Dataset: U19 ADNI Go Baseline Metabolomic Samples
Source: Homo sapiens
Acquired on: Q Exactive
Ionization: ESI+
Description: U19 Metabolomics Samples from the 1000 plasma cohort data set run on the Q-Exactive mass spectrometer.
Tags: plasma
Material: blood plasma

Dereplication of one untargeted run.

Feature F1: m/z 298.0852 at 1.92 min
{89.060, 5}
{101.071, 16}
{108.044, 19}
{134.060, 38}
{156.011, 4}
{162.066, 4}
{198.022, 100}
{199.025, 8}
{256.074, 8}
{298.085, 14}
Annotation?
Likely formula C12H15N3O4S ([M+H]+, ion C12H16N3O4S+). Likely class: Benzene and substituted derivatives. Confidence 0.96.
Assigned peaks: m/z 298.085 C12H16N3O4S+ (precursor) | m/z 198.022 C8H8NO3S+ | m/z 162.066 C8H8N3O+ | m/z 134.060 C8H8NO+ | m/z 108.044 C6H6NO+ | m/z 101.071 C4H9N2O+ | m/z 89.060 C4H9O2+

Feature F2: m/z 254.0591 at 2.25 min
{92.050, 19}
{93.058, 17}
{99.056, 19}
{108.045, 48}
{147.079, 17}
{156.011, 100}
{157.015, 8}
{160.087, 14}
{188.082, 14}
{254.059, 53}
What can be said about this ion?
The ion is C10H12N3O3S+. Likely class: Benzene and substituted derivatives. Confidence 1.00.
Assigned peaks: m/z 254.059 C10H12N3O3S+ (precursor) | m/z 188.082 C10H10N3O+ (loss of H2O2S) | m/z 160.087 C9H10N3+ (loss of CH2O3S) | m/z 156.011 C6H6NO2S+ (loss of C4H6N2O) | m/z 147.079 C8H9N3+• | m/z 108.045 C6H6NO+ | m/z 99.056 C4H7N2O+ | m/z 93.058 C6H7N+• | m/z 92.050 C6H6N+

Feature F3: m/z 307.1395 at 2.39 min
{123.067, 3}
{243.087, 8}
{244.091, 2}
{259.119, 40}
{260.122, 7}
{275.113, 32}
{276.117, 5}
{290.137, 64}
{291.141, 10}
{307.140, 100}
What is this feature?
Likely formula C14H18N4O4 ([M+H]+, ion C14H19N4O4+). Likely class: Phenol ethers. Confidence 0.94.
Possible structures for C14H18N4O4 [M+H]+ (probability): COc1cc(Cc2cnc(=N)n(O)c2N)cc(OC)c1OC, p=0.44 | COc1cc(Cc2cn(O)c(=N)nc2N)cc(OC)c1OC, p=0.13 | COc1ccc(Cc2cnc(=N)n(O)c2N)c(OC)c1OC, p=0.06 | COc1cc(OC)c(OC)cc1Cc1cnc(=N)n(O)c1N (in silico), p=0.03 | COc1cc(Cc2cnc(N)nc2NO)cc(OC)c1OC, p=0.03 | something else, p=0.31
Assigned peaks: m/z 307.140 C14H19N4O4+ (precursor) | m/z 290.137 C14H18N4O3+• | m/z 275.113 C13H15N4O3+ (loss of CH4O) | m/z 259.119 C13H15N4O2+ (loss of CH4O2) | m/z 243.087 C12H11N4O2+ (loss of C2H8O2) | m/z 123.067 C5H7N4+

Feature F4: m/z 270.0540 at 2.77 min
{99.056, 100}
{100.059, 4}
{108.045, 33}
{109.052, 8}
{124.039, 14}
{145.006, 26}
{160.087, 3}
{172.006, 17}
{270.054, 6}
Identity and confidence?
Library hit: Sulfamethoxazole hydroxylamine; C10H11N3O4S; [M+H]+; Cc1cc(NS(=O)(=O)c2ccc(NO)cc2)no1.
Assigned peaks: m/z 270.054 C10H12N3O4S+ (precursor) | m/z 172.006 C6H6NO3S+ (loss of C4H6N2O) | m/z 145.006 C4H5N2O2S+ | m/z 124.039 C6H6NO2+ | m/z 108.045 C6H6NO+ | m/z 99.056 C4H7N2O+

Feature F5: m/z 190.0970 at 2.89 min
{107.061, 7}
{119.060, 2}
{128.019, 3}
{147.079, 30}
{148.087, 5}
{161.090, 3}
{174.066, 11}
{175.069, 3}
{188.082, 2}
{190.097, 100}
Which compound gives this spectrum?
Likely formula C10H11N3O ([M+H]+, ion C10H12N3O+). Confidence 0.96.
Assigned peaks: m/z 190.097 C10H12N3O+ (precursor) | m/z 174.066 C9H8N3O+ (loss of CH4) | m/z 148.087 C8H10N3+ (loss of C2H2O) | m/z 147.079 C8H9N3+• | m/z 119.060 C7H7N2+ (loss of C3H5NO) | m/z 107.061 C6H7N2+ (loss of C4H5NO)

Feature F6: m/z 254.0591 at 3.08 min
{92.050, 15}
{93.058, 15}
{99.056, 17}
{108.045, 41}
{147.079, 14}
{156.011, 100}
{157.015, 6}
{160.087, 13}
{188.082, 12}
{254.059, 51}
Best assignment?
Likely formula C10H11N3O3S ([M+H]+, ion C10H12N3O3S+). Likely class: Benzene and substituted derivatives. Confidence 1.00.
Assigned peaks: m/z 254.059 C10H12N3O3S+ (precursor) | m/z 188.082 C10H10N3O+ (loss of H2O2S) | m/z 160.087 C9H10N3+ (loss of CH2O3S) | m/z 156.011 C6H6NO2S+ (loss of C4H6N2O) | m/z 147.079 C8H9N3+• | m/z 108.045 C6H6NO+ | m/z 99.056 C4H7N2O+ | m/z 93.058 C6H7N+• | m/z 92.050 C6H6N+

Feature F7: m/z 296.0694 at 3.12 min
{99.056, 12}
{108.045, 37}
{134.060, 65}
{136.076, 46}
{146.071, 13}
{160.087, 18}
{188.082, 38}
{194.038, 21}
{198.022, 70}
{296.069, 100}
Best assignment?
[M+H]+ of Acetyl-sulfamethoxazole (C12H13N3O4S); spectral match. CC(=O)Nc1ccc(S(=O)(=O)Nc2cc(C)on2)cc1. Belongs to Benzene and substituted derivatives.
Assigned peaks: m/z 296.069 C12H14N3O4S+ (precursor) | m/z 198.022 C8H8NO3S+ (loss of C4H6N2O) | m/z 194.038 C8H8N3OS+ | m/z 188.082 C10H10N3O+ | m/z 160.087 C9H10N3+ | m/z 146.071 C8H8N3+ | m/z 136.076 C8H10NO+ | m/z 134.060 C8H8NO+ | m/z 108.045 C6H6NO+ | m/z 99.056 C4H7N2O+

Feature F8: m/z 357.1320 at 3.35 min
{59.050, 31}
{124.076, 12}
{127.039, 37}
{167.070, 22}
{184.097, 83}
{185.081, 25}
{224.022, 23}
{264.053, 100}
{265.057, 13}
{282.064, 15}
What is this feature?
Putatively topiramate (C12H21NO8S, [M+NH4]+): CC1(C)OC2COC3(COS(N)(=O)=O)OC(C)(C)OC3C2O1 Stereochemistry is not determined. Belongs to Dioxolopyrans.
Assigned peaks: m/z 282.064 C9H16NO7S+ (loss of C3H9NO) | m/z 264.053 C9H14NO6S+ (loss of C3H11NO2) | m/z 224.022 C6H10NO6S+ | m/z 185.081 C9H13O4+ | m/z 184.097 C9H14NO3+ | m/z 167.070 C9H11O3+ | m/z 127.039 C6H7O3+ | m/z 124.076 C7H10NO+ | m/z 59.050 C3H7O+

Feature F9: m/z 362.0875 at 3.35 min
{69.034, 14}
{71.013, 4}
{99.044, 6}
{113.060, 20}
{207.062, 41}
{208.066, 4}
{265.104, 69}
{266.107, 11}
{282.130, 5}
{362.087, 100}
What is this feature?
C12H21NO8S, seen as [M+Na]+. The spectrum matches topiramate, C12OC(C)(C)OC1COC1(COS(N)(=O)=O)OC(C)(C)OC21 (MSI level 2). A positional isomer or stereoisomer could give the same spectrum. Class: Organoheterocyclic compounds / Dioxolopyrans.
Assigned peaks: m/z 362.087 C12H21NNaO8S+ (precursor) | m/z 282.130 C12H21NNaO5+ (loss of SO3) | m/z 265.104 C12H18NaO5+ (loss of H3NO3S) | m/z 207.062 C9H12NaO4+ | m/z 113.060 C6H9O2+ | m/z 99.044 C5H7O2+ | m/z 71.013 C3H3O2+ | m/z 69.034 C4H5O+

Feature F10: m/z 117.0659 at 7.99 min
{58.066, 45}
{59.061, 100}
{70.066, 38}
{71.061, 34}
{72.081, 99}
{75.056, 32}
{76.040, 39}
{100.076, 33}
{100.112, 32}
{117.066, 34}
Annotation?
The ion is C4H9N2O2+. Confidence 1.00.
Assigned peaks: m/z 117.066 C4H9N2O2+ (precursor) | m/z 76.040 C2H6NO2+ (loss of C2H3N) | m/z 75.056 C2H7N2O+ (loss of C2H2O) | m/z 71.061 C3H7N2+ (loss of CH2O2) | m/z 59.061 C2H7N2+ (loss of C2H2O2) | m/z 58.066 C3H8N+ (loss of CHNO2)
